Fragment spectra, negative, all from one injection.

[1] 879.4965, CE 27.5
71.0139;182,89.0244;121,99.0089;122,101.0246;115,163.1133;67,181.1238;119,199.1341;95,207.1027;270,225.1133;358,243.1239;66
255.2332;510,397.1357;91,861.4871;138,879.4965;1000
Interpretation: Assigned ions: 255.2332 C16H31O2-, 225.1133 C12H17O4-, 207.1027 C12H15O3-, 71.0139 C3H3O2-. Ion C43H75O18-, likely [M-H]- of C43H76O18; structure open.

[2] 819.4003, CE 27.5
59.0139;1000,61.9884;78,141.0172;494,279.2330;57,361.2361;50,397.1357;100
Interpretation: No confident match or formula.

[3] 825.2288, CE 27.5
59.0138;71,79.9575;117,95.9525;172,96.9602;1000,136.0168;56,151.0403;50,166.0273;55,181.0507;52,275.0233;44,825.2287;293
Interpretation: Unknown.

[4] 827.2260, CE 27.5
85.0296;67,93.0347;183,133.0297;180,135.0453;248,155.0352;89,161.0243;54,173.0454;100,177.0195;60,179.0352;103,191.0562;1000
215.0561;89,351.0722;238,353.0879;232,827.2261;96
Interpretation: Ion C36H43O22-, likely [M-H]- of C36H44O22; structure open.

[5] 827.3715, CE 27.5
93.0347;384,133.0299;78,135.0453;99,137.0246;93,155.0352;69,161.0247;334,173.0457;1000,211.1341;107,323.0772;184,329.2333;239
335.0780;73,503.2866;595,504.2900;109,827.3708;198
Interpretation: Ion C40H59O18-, likely [M-H]- of C40H60O18; structure open.

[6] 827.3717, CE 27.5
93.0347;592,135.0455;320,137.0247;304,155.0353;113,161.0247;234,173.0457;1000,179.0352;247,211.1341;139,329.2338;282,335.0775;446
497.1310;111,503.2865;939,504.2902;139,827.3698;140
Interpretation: Ion C40H59O18-, likely [M-H]- of C40H60O18; structure open.

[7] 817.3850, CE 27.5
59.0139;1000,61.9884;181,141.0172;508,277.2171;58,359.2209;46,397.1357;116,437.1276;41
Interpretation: Not annotated.

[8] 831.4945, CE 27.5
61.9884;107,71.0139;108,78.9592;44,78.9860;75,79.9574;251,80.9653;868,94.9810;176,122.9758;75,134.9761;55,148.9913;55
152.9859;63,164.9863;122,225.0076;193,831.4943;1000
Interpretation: No annotation.

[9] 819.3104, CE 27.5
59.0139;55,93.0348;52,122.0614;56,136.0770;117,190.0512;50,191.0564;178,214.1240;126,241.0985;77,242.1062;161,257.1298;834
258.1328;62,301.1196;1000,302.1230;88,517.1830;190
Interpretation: Ion C41H47N4O14-, likely [M-H]- of C41H48N4O14; structure open.
Candidates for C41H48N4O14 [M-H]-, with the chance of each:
- 0.11 COC(=O)C1C(=O)c2c([nH]c(Cc3[nH]c(C=O)c(C)c3CCOC3OC(CO)C(O)C(O)C3O)c2C)C1c1[nH]c(C=C2NC(=O)C(C3CO3)=C2C)c(C)c1CCC(=O)O (in silico)
- 0.89 other

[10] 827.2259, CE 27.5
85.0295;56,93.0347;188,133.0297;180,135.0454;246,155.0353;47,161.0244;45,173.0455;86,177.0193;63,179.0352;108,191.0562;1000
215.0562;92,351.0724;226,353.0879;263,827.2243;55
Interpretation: Ion C36H43O22-, likely [M-H]- of C36H44O22; structure open.

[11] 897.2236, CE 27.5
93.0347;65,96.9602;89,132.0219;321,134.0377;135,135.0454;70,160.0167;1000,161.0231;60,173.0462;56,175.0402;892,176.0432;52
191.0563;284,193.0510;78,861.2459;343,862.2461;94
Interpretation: Fragment formulas: 861.2459 C40H45O21-, 175.0402 C10H7O3-. Ion C40H46ClO21-, likely [M+Cl]- of C40H46O21; structure open.
Candidates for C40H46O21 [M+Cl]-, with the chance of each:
- 0.10 COc1cc(C=CC(=O)OCC2OC(COC(C)=O)(OC3OC(COC(C)=O)C(OC(C)=O)C(O)C3OC(C)=O)C(OC(=O)C=Cc3ccc(O)c(OC)c3)C2O)ccc1O
- 0.08 COc1cc(C=CC(=O)OCC2OC(COC(C)=O)(OC3OC(COC(C)=O)C(OC(C)=O)C(OC(C)=O)C3O)C(OC(=O)C=Cc3ccc(O)c(OC)c3)C2O)ccc1O
- 0.07 COc1cc(C=CC(=O)OCC2OC(COC(C)=O)(OC3OC(COC(C)=O)C(O)C(OC(C)=O)C3OC(C)=O)C(OC(=O)C=Cc3ccc(O)c(OC)c3)C2O)ccc1O
- 0.75 other

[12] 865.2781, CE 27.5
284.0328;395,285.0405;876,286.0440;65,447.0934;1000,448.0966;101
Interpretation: Unknown.

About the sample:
Species named by the depositors: Juncus setchuensis
MS platform: Q Exactive
Dataset: Reference metabolome of Juncus setchuensis, several tissues, redundant spectra removed
